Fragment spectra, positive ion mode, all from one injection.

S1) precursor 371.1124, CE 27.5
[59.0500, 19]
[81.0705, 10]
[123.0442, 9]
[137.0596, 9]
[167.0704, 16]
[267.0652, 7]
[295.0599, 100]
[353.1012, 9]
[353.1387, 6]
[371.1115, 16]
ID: Likely formula C20H18O7 ([M+H]+, ion C20H19O7+). Confidence 0.93.
Fragment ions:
- 371.1115 precursor
- 353.1012 C20H17O6+
- 295.0599 C17H11O5+
- 267.0652 C16H11O4+
- 167.0704 C9H11O3+
- 137.0596 C8H9O2+
- 123.0442 C7H7O2+
- 81.0705 C6H9+
- 59.0500 C3H7O+
Ranked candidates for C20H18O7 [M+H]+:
- 1''-Hydroxyerythrinin C, CC(C)(O)C1Oc2cc3occ(-c4ccc(O)cc4)c(=O)c3c(O)c2C1O 23%
- something else 77%

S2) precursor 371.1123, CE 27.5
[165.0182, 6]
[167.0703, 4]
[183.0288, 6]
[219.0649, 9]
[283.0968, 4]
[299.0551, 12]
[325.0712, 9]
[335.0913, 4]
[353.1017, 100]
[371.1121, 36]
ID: The ion is C20H19O7+. Confidence 1.00.
Fragment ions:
- 371.1121 precursor
- 353.1017 C20H17O6+
- 325.0712 C18H13O6+
- 299.0551 C16H11O6+
- 283.0968 C17H15O4+
- 219.0649 C12H11O4+
- 183.0288 C8H7O5+
- 167.0703 C9H11O3+
- 165.0182 C8H5O4+

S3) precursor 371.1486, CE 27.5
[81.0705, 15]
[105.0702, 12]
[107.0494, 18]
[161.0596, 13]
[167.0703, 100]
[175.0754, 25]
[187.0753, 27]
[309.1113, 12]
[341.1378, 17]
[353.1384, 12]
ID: Best ion formula, uncertain: C21H23O6+. Confidence 0.88.
Fragment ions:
- 353.1384 C21H21O5+
- 341.1378 C20H21O5+
- 309.1113 C19H17O4+
- 187.0753 C12H11O2+
- 175.0754 C11H11O2+
- 167.0703 C9H11O3+
- 161.0596 C10H9O2+
- 107.0494 C7H7O+
- 105.0702 C8H9+
- 81.0705 C6H9+

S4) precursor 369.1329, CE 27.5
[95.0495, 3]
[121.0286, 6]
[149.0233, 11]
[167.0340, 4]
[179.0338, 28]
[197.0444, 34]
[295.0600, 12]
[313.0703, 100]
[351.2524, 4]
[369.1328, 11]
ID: Likely formula C21H20O6 ([M+H]+, ion C21H21O6+). Class: Isoflavonoids. Confidence 0.96.
Fragment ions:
- 369.1328 precursor
- 313.0703 C17H13O6+
- 295.0600 C17H11O5+
- 197.0444 C9H9O5+
- 179.0338 C9H7O4+
- 167.0340 C8H7O4+
- 149.0233 C8H5O3+
- 121.0286 C7H5O2+
Ranked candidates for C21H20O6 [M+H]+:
- 7-O-Methylluteone, COc1cc2occ(-c3ccc(O)cc3O)c(=O)c2c(O)c1CC=C(C)C 41%
- something else 59%

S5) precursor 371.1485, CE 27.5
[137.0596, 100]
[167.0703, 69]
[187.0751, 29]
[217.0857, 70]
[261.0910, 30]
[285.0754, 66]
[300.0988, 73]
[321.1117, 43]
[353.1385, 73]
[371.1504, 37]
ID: The ion is C21H23O6+. Confidence 0.99.
Fragment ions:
- 371.1504 precursor
- 353.1385 C21H21O5+
- 321.1117 C20H17O4+
- 300.0988 C17H16O5+•
- 285.0754 C16H13O5+
- 261.0910 C18H13O2+
- 217.0857 C13H13O3+
- 187.0751 C12H11O2+
- 167.0703 C9H11O3+
- 137.0596 C8H9O2+

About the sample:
Species named by the depositors: Ormosia hosiei
Mass spectrometer: Q Exactive
Dataset: Reference metabolome of Ormosia hosiei, several tissues, redundant spectra removed
